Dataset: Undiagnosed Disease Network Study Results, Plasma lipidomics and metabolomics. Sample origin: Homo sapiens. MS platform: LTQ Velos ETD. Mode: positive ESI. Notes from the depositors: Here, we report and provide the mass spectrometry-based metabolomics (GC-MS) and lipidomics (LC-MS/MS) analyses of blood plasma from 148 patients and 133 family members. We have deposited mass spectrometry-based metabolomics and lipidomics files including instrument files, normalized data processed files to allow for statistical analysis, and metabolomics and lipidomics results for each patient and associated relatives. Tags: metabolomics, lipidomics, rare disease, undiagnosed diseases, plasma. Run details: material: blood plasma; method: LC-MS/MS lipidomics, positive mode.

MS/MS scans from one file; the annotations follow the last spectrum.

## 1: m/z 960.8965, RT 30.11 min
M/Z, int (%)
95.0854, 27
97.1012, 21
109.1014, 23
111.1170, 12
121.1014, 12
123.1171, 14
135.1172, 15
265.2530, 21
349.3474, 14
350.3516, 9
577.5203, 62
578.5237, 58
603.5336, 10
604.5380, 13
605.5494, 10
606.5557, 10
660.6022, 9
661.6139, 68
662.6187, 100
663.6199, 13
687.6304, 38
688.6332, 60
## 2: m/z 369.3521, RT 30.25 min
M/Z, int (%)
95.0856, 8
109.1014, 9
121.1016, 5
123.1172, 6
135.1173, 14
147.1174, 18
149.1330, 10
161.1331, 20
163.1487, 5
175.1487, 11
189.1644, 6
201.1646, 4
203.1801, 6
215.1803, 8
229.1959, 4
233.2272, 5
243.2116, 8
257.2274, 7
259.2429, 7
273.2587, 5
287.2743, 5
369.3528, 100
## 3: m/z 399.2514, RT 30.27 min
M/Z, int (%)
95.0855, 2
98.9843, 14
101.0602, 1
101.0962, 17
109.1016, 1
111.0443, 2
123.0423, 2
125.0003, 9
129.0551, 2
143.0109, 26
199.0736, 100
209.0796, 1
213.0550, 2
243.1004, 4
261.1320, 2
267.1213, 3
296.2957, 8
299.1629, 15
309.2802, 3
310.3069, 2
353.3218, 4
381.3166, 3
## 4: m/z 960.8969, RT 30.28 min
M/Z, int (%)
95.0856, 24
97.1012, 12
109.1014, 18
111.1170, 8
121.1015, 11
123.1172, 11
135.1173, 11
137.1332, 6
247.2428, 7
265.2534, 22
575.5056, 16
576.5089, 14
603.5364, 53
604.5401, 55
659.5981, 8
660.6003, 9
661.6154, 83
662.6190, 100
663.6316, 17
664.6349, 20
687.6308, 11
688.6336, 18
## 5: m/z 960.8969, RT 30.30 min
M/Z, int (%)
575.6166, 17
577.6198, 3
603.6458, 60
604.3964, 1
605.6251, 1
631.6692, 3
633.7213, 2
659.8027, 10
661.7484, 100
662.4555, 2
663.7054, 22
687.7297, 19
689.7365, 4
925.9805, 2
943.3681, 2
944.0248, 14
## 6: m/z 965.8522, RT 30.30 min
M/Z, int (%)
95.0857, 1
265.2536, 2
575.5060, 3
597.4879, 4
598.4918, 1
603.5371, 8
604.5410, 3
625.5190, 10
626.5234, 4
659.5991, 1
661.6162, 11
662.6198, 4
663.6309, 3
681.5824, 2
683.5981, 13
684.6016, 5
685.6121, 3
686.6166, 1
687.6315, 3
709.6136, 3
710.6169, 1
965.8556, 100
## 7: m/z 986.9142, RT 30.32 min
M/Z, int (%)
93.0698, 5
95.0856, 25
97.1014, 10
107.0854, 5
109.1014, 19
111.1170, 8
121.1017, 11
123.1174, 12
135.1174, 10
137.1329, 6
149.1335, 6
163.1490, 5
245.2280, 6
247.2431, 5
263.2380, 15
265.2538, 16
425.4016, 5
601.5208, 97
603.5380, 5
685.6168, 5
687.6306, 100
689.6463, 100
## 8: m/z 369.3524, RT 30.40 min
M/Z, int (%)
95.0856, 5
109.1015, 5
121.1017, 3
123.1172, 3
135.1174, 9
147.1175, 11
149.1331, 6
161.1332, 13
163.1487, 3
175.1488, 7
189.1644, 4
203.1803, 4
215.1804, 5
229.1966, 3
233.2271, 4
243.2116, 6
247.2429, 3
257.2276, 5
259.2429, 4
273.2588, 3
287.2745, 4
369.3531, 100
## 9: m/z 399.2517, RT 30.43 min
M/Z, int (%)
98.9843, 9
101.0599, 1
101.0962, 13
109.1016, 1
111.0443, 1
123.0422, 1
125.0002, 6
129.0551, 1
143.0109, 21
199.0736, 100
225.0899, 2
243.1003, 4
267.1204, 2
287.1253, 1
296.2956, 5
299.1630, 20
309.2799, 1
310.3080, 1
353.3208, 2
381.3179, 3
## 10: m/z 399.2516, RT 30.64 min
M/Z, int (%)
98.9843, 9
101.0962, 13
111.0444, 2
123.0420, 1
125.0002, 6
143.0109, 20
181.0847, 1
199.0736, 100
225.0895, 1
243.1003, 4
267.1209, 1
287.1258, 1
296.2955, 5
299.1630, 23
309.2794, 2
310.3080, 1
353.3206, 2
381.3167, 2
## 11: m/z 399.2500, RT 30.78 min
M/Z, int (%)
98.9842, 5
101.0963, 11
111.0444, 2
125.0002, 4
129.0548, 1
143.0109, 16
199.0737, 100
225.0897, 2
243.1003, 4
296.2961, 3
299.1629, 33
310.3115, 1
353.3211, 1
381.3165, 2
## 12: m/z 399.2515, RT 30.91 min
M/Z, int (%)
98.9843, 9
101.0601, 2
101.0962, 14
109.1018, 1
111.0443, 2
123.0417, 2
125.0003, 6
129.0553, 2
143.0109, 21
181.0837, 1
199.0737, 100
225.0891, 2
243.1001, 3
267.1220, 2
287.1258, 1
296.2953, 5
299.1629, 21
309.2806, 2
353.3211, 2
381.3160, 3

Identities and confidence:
1 (960.8965): [M+NH4]+ of TG 58:2, C61H114O6 (rule-based lipid annotation).
Annotated peaks: 95.0854 C7H11+; 97.1012 C7H13+; 109.1014 C8H13+; 111.1170 C8H15+; 121.1014 C9H13+; 123.1171 C9H15+; 135.1172 C10H15+; 265.2530 C18H33O+; 349.3474 C24H45O+; 577.5203 C37H69O4+; 603.5336 C39H71O4+; 605.5494 C39H73O4+; 661.6139 C43H81O4+; 687.6304 C45H83O4+
2 (369.3521): Ion formula C27H45+; adduct and structure open.
Annotated peaks: 95.0856 C7H11+; 109.1014 C8H13+; 121.1016 C9H13+; 123.1172 C9H15+; 135.1173 C10H15+; 147.1174 C11H15+; 149.1330 C11H17+; 161.1331 C12H17+; 163.1487 C12H19+; 175.1487 C13H19+; 189.1644 C14H21+; 201.1646 C15H21+; 203.1801 C15H23+; 215.1803 C16H23+; 229.1959 C17H25+; 233.2272 C17H29+; 243.2116 C18H27+; 257.2274 C19H29+; 259.2429 C19H31+; 273.2587 C20H33+ (loss of C7H12); 287.2743 C21H35+ (loss of C6H10); 369.3528 C27H45+ (precursor)
3 (399.2514): C18H39O7P, seen as [M+H]+; assigned to Tri(butoxyethyl)phosphate, CCCCOCCOP(=O)(OCCOCCCC)OCCOCCCC.
Chance of each structure for C18H39O7P [M+H]+: Tri(butoxyethyl)phosphate, CCCCOCCOP(=O)(OCCOCCCC)OCCOCCCC, p=91%; other, p=9%
Annotated peaks: 98.9843 H4O4P+; 101.0962 C6H13O+ from *CCOCCCC; 125.0003 C2H6O4P+; 143.0109 C2H8O5P+; 199.0736 C6H16O5P+; 243.1004 C8H20O6P+; 299.1629 C12H28O6P+ from *OP(=O)(OCCOCCCC)OCCOCCCC
4 (960.8969): [M+NH4]+ of TG 58:2, C61H114O6 (rule-based lipid annotation). Only the total of carbons and double bonds is known.
Annotated peaks: 95.0856 C7H11+; 97.1012 C7H13+; 109.1014 C8H13+; 111.1170 C8H15+; 121.1015 C9H13+; 123.1172 C9H15+; 135.1173 C10H15+; 137.1332 C10H17+; 247.2428 C18H31+; 265.2534 C18H33O+; 575.5056 C37H67O4+; 603.5364 C39H71O4+; 659.5981 C43H79O4+; 661.6154 C43H81O4+; 663.6316 C43H83O4+; 687.6308 C45H83O4+
5 (960.8969): Ion formula C61H118NO6+; adduct and structure open.
Annotated peaks: 575.6166 C40H79O+; 603.6458 C42H83O+; 663.7054 C45H91O2+
6 (965.8522): Ion formula probably C61H114NaO6+.
Annotated peaks: 95.0857 C7H11+; 265.2536 C18H33O+; 575.5060 C37H67O4+; 597.4879 C37H66NaO4+; 603.5371 C39H71O4+; 625.5190 C39H70NaO4+; 661.6162 C43H81O4+; 681.5824 C43H78NaO4+; 709.6136 C45H82NaO4+; 965.8556 C61H114NaO6+ (precursor)
7 (986.9142): [M+NH4]+ of TG 60:3, C63H116O6 (rule-based lipid annotation).
Annotated peaks: 93.0698 C7H9+; 95.0856 C7H11+; 97.1014 C7H13+; 107.0854 C8H11+; 109.1014 C8H13+; 111.1170 C8H15+; 121.1017 C9H13+; 123.1174 C9H15+; 135.1174 C10H15+; 137.1329 C10H17+; 149.1335 C11H17+; 163.1490 C12H19+; 245.2280 C18H29+; 247.2431 C18H31+; 263.2380 C18H31O+; 265.2538 C18H33O+; 425.4016 C27H53O3+; 601.5208 C39H69O4+; 603.5380 C39H71O4+; 685.6168 C45H81O4+; 687.6306 C45H83O4+; 689.6463 C45H85O4+
8 (369.3524): Ion formula C27H45+; adduct and structure open.
Annotated peaks: 95.0856 C7H11+; 109.1015 C8H13+; 121.1017 C9H13+; 123.1172 C9H15+; 135.1174 C10H15+; 147.1175 C11H15+; 149.1331 C11H17+; 161.1332 C12H17+; 163.1487 C12H19+; 175.1488 C13H19+; 189.1644 C14H21+; 203.1803 C15H23+; 215.1804 C16H23+; 229.1966 C17H25+; 233.2271 C17H29+; 243.2116 C18H27+; 247.2429 C18H31+; 257.2276 C19H29+; 259.2429 C19H31+; 273.2588 C20H33+ (loss of C7H12); 287.2745 C21H35+ (loss of C6H10); 369.3531 C27H45+ (precursor)
9 (399.2517): Level 3: C18H39O7P | [M+H]+ | Tri(butoxyethyl)phosphate or isomer | CCCCOCCOP(=O)(OCCOCCCC)OCCOCCCC.
Annotated peaks: 98.9843 H4O4P+; 101.0962 C6H13O+; 125.0002 C2H6O4P+; 143.0109 C2H8O5P+; 199.0736 C6H16O5P+; 225.0899 C8H18O5P+; 243.1003 C8H20O6P+; 299.1630 C12H28O6P+
10 (399.2516): Level 3: C18H39O7P | [M+H]+ | Tri(butoxyethyl)phosphate or isomer | O(CCCC)CCOP(=O)(OCCOCCCC)OCCOCCCC.
Annotated peaks: 98.9843 H4O4P+; 101.0962 C6H13O+; 125.0002 C2H6O4P+; 143.0109 C2H8O5P+; 199.0736 C6H16O5P+; 225.0895 C8H18O5P+; 243.1003 C8H20O6P+; 299.1630 C12H28O6P+
11 (399.2500): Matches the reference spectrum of Tri(butoxyethyl)phosphate. Formula C18H39O7P, ion [M+H]+, structure CCCCOCCOP(=O)(OCCOCCCC)OCCOCCCC.
Annotated peaks: 98.9842 H4O4P+; 101.0963 C6H13O+ from *CCOCCCC; 125.0002 C2H6O4P+; 143.0109 C2H8O5P+; 199.0737 C6H16O5P+; 225.0897 C8H18O5P+; 243.1003 C8H20O6P+; 299.1629 C12H28O6P+ from *OP(=O)(OCCOCCCC)OCCOCCCC
12 (399.2515): [M+H]+ of C18H39O7P. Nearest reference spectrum Tri(butoxyethyl)phosphate, O(CCOCCCC)P(=O)(OCCOCCCC)OCCOCCCC; the fit is partial, so an isomer is as likely.
Annotated peaks: 98.9843 H4O4P+; 101.0962 C6H13O+; 125.0003 C2H6O4P+; 143.0109 C2H8O5P+; 199.0737 C6H16O5P+; 225.0891 C8H18O5P+; 243.1001 C8H20O6P+; 299.1629 C12H28O6P+
